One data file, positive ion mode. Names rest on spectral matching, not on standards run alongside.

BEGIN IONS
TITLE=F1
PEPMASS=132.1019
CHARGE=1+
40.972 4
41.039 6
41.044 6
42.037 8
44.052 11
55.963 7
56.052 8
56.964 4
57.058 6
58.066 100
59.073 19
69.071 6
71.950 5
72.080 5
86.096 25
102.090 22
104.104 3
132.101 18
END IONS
Composition C6H14NO2+; not identified further. RT 0.7 min.
Assigned peaks: 132.101 precursor; 102.090 C5H12NO+ (loss of CH2O); 86.096 C5H12N+ (loss of CH2O2); 72.080 C4H10N+ (loss of C2H4O2); 69.071 C5H9+ (loss of CH5NO2); 58.066 C3H8N+ (loss of C3H6O2); 41.039 C3H5+ (loss of C3H9NO2)
Ranked candidates for C6H13NO2 [M+H]+: Alanine betaine, CC(C(=O)[O-])[N+](C)(C)C: 0.25; not listed: 0.75

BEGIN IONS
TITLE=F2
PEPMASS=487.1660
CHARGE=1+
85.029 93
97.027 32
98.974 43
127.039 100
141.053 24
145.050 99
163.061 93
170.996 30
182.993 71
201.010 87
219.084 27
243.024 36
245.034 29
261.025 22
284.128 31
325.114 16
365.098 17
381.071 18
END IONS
Composition C18H31O15+; not identified further. Class: Organooxygen compounds. RT 0.7 min.
Assigned peaks: 325.114 C12H21O10+; 261.025 C9H9O9+; 163.061 C6H11O5+; 145.050 C6H9O4+; 127.039 C6H7O3+; 85.029 C4H5O2+

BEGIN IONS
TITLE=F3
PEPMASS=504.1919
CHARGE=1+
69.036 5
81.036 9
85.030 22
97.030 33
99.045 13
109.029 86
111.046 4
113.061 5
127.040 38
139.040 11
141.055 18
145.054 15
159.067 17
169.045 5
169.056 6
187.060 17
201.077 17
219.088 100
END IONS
Likely formula C18H30O15 ([M+NH4]+, ion C18H34NO15+). RT 1.0 min.
Assigned peaks: 219.088 C9H15O6+; 201.077 C9H13O5+; 187.060 C8H11O5+; 159.067 C7H11O4+; 141.055 C7H9O3+; 139.040 C7H7O3+; 127.040 C6H7O3+; 113.061 C6H9O2+; 109.029 C6H5O2+; 99.045 C5H7O2+; 97.030 C5H5O2+; 85.030 C4H5O2+

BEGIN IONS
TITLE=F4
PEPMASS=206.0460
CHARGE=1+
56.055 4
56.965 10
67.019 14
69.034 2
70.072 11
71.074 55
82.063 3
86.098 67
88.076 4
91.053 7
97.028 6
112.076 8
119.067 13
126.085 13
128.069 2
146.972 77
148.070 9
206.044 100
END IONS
Composition C5H13NNaO4S+; not identified further. This ion alone may not settle the call. RT 0.7 min.
Assigned peaks: 206.044 precursor; 146.972 C2H4NaO4S+ (loss of C3H9N); 97.028 C5H5O2+; 88.076 C4H10NO+; 86.098 C5H12N+; 67.019 C4H3O+

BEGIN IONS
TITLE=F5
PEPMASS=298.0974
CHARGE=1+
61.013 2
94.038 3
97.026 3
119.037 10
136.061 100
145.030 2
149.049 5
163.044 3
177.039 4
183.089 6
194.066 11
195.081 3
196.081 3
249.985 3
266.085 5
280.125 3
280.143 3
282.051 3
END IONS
C11H15N5O3S, [M+H]+: 5'-methylthioadenosine or an isomer (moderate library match). CSCC1OC(n2cnc3c(N)ncnc32)C(O)C1O. Belongs to Nucleosides, nucleotides, and analogues / 5-deoxyribonucleosides. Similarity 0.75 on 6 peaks. RT 2.1 min.
Assigned peaks: 136.061 C5H6N5+

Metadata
Source given for the study: unidentified soil organisms
Mass spectrometer: TripleTOF 5600
Sample: method: positive mode, TripleTOF 5600; material: soil
Dataset: Nitrogen deposition soil samples
Tags: untargeted soil metabolomics
